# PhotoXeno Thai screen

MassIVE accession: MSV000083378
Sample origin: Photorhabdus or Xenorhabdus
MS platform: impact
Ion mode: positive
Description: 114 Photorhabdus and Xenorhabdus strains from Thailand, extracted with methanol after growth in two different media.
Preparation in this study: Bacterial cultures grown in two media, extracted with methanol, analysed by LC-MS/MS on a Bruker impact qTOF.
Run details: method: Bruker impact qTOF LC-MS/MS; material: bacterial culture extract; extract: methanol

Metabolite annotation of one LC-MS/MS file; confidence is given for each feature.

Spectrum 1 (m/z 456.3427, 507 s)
	456.3431   1.00 (precursor)
	147.1127   0.78 (C6H15N2O2+)
	130.0857   0.77 (C6H12NO2+)
	129.1015   0.74
	204.1345   0.36
	186.1242   0.10
	101.1066   0.09 (C5H13N2+)
	187.1083   0.08
	264.2321   0.07 (C17H30NO+ loss of C7H16N2O4)
	282.2422   0.06 (C17H32NO2+ loss of C7H14N2O3)
	148.1157   0.06
	131.0885   0.05
	438.3322   0.04 (C24H44N3O4+ loss of H2O)
	95.0843   0.04 (C7H11+)
	310.2363   0.04 (C18H32NO3+ loss of C6H14N2O2)
	169.0963   0.04 (C8H13N2O2+)
	141.1014   0.04 (C7H13N2O+)
	205.1376   0.03
	133.0852   0.02
Result: Likely formula C24H45N3O5 ([M+H]+, ion C24H46N3O5+). (p = 0.92).
Possible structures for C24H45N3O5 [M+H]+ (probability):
17% CCCCCCC=CCCCCCC(O)CC(=O)NCC(=O)NC(CCCCN)C(=O)O (in silico)
83% not listed

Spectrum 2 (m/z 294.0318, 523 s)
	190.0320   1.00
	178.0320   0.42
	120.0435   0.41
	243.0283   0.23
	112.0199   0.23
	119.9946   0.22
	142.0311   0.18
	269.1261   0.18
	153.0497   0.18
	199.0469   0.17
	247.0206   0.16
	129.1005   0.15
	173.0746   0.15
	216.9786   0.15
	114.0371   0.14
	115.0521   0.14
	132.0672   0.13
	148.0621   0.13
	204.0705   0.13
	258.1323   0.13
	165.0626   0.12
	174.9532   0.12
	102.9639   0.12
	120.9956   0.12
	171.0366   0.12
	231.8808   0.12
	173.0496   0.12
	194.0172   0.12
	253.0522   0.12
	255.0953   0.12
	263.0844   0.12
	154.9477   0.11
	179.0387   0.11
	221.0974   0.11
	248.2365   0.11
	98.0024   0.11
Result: Unassigned.

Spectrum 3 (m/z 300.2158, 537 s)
	95.0844   1.00 (C7H11+)
	109.0998   0.51 (C8H13+ loss of C8H17NO4)
	105.0677   0.24 (C8H9+ loss of C8H21NO4)
	189.1641   0.13 (C14H21+ loss of C2H9NO4)
	107.0842   0.12 (C8H11+ loss of C8H19NO4)
	133.1005   0.11 (C10H13+ loss of C6H17NO4)
	165.1649   0.11
	123.1163   0.10 (C9H15+ loss of C7H15NO4)
	97.0635   0.08 (C6H9O+)
	147.1151   0.08 (C11H15+ loss of C5H15NO4)
	97.0992   0.07 (C7H13+)
	121.1007   0.07 (C9H13+ loss of C7H17NO4)
	236.2013   0.05 (C15H26NO+ loss of CH2O2 + H2O)
	99.0813   0.04 (C6H11O+)
	119.0854   0.04 (C9H11+ loss of C7H19NO4)
	111.0789   0.04 (C7H11O+ loss of C9H19NO3)
	96.0870   0.04
	207.1747   0.04
	134.1013   0.03
	134.9549   0.03
	109.0624   0.03
Result: Composition C16H30NO4+; not identified further. Likely class: Carboxylic acids and derivatives. (p = 0.98)

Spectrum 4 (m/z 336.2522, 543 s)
	105.0688   1.00 (C8H9+)
	148.0754   0.27 (C9H10NO+ loss of C11H24O2)
	122.0956   0.19 (C8H12N+)
	300.2328   0.18 (C20H30NO+ loss of 2 H2O)
	106.0721   0.08
	95.0844   0.07 (C7H11+)
	97.1000   0.05 (C7H13+)
	301.2368   0.04
	130.0647   0.04
	103.0530   0.03
	137.1321   0.03
Result: Likely formula C20H33NO3 ([M+H]+, ion C20H34NO3+). (p = 1.00)

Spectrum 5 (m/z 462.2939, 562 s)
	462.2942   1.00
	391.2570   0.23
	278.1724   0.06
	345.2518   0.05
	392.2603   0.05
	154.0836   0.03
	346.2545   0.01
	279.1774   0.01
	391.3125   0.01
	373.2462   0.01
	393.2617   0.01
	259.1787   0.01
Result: Likely formula C23H41N3O5 ([M+Na]+, ion C23H41N3NaO5+). This ion alone may not settle the call. (p = 0.91)

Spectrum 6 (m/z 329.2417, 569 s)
	133.0602   1.00 (C4H9N2O3+ loss of C13H24O)
	116.0325   0.24 (C4H6NO3+)
	95.0840   0.16 (C7H11+)
	214.2158   0.14 (C13H28NO+ loss of C4H5NO3)
	197.1894   0.13 (C13H25O+ loss of C4H8N2O3)
	109.1006   0.12 (C8H13+)
	152.9472   0.07
	97.1009   0.07 (C7H13+)
	312.2180   0.06 (C17H30NO4+ loss of NH3)
	99.0059   0.04 (C4H3O3+)
	312.2444   0.04
	98.0230   0.04 (C4H4NO2+)
	313.2218   0.03
	134.0635   0.03
	215.2189   0.03
Result: Likely formula C17H32N2O4 ([M+H]+, ion C17H33N2O4+). (p = 0.97)

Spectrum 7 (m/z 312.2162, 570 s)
	144.0809   1.00
	136.9748   0.57
	121.0995   0.41 (C9H13+ loss of C8H17NO4)
	107.0470   0.23 (C7H7O+)
	99.0072   0.17 (C4H3O3+)
	131.0842   0.13 (C10H11+ loss of C7H19NO4)
	206.0249   0.13
	100.1108   0.12 (C6H14N+)
	168.0079   0.12
	128.0536   0.12
	122.1034   0.11
	119.0842   0.11 (C9H11+ loss of C8H19NO4)
	137.9322   0.11
	149.0962   0.11 (C10H13O+ loss of C7H17NO3)
	145.0866   0.10
	268.1700   0.10
	95.0817   0.09
	214.9918   0.09
	147.9952   0.09
	187.0866   0.09
	188.0751   0.09
	269.1871   0.09
	152.9437   0.08
	165.9827   0.08
	197.0965   0.08
	154.9864   0.08
	183.0059   0.08
	224.1147   0.08
	135.0242   0.08
	235.1004   0.08
	102.0552   0.07 (C4H8NO2+)
	96.9218   0.07
	145.0615   0.07
	175.0331   0.07
	176.9918   0.07
	117.0561   0.07
Result: Composition C17H30NO4+; not identified further. This ion alone may not settle the call. (p = 0.93)

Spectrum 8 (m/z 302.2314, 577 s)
	121.1003   1.00 (C9H13+ loss of C7H19NO4)
	97.1001   0.92 (C7H13+)
	135.1163   0.63 (C10H15+ loss of C6H17NO4)
	95.0842   0.61 (C7H11+)
	107.0843   0.60 (C8H11+ loss of C8H21NO4)
	109.1002   0.55 (C8H13+ loss of C8H19NO4)
	97.0635   0.53 (C6H9O+)
	111.1161   0.35 (C8H15+ loss of C8H17NO4)
	191.1793   0.34 (C14H23+ loss of C2H9NO4)
	149.1320   0.22 (C11H17+ loss of C5H15NO4)
	105.0692   0.21 (C8H9+ loss of C8H23NO4)
	111.0794   0.17 (C7H11O+ loss of C9H21NO3)
	209.1899   0.17 (C14H25O+ loss of C2H7NO3)
	123.1160   0.15 (C9H15+ loss of C7H17NO4)
	125.0955   0.10 (C8H13O+ loss of C8H19NO3)
	122.1029   0.09
	238.2170   0.08 (C15H28NO+ loss of CH2O2 + H2O)
	98.1034   0.08
	125.1316   0.08
	136.1199   0.07
	192.1828   0.07
	112.0754   0.07 (C6H10NO+ loss of C10H22O3)
	284.2213   0.07
	113.0957   0.07 (C7H13O+ loss of C9H19NO3)
	108.0880   0.07
	139.1104   0.06 (C9H15O+ loss of C7H17NO3)
	110.1027   0.04
	96.0879   0.04
	99.0790   0.04 (C6H11O+)
	153.1273   0.04 (C10H17O+ loss of C6H15NO3)
	98.0611   0.03 (C5H8NO+)
Result: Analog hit: FA 14:1 amide of glycine | [M+H]+ | delta +18.0106 | +H2O. That gives C16H32NO4+. Probably water added: a hydrated form, or a less dehydrated ion of the same compound; the site is not known. The scaffold is a hypothesis.

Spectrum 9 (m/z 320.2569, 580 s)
	105.0690   1.00 (C8H9+)
	122.0952   0.20 (C8H12N+ loss of C12H22O2)
	302.2487   0.18 (C20H32NO+ loss of H2O)
	106.0717   0.11
	148.0758   0.10 (C9H10NO+ loss of C11H24O)
	103.0527   0.09 (C8H7+)
	95.0841   0.07 (C7H11+)
	113.9862   0.07
	303.2498   0.06
	109.1005   0.05 (C8H13+)
	300.2335   0.04
	97.0986   0.04
	162.9738   0.03
Result: Likely formula C20H33NO2 ([M+H]+, ion C20H34NO2+). Likely class: Fatty Acyls. (p = 0.96)

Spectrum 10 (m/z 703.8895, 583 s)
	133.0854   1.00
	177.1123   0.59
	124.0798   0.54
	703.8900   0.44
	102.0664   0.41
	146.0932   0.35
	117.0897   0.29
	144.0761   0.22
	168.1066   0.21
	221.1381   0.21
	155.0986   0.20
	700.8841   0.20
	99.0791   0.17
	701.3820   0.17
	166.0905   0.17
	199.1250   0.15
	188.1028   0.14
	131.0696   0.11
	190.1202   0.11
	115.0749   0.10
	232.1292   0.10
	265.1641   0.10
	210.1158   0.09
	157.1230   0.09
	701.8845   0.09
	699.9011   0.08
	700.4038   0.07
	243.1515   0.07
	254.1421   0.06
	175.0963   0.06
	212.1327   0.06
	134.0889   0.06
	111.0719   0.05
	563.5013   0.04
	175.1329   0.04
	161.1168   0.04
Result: Not annotated.

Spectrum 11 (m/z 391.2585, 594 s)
	133.0601   1.00 (C4H9N2O3+)
	131.0847   0.15 (C10H11+)
	116.0333   0.12 (C4H6NO3+)
	105.0683   0.09 (C8H9+)
	117.0686   0.08 (C9H9+)
	259.2063   0.05 (C18H27O+ loss of C4H8N2O3)
	134.0632   0.04
	95.0841   0.03
	145.1010   0.03
	159.1169   0.03
	119.0850   0.03
Result: Best ion formula, uncertain: C22H35N2O4+. This ion alone may not settle the call. (p = 0.67)

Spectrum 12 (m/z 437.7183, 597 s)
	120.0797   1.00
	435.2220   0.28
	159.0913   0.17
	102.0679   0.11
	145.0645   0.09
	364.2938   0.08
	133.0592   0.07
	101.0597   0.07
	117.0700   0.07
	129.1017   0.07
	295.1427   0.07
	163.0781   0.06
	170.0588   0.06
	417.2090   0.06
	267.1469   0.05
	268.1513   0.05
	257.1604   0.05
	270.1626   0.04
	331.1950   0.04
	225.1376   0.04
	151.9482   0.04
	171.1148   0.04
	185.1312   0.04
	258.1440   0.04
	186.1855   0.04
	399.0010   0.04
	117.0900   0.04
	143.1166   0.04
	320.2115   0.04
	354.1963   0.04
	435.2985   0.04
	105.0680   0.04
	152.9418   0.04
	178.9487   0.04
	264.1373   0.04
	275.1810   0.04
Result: Unassigned.
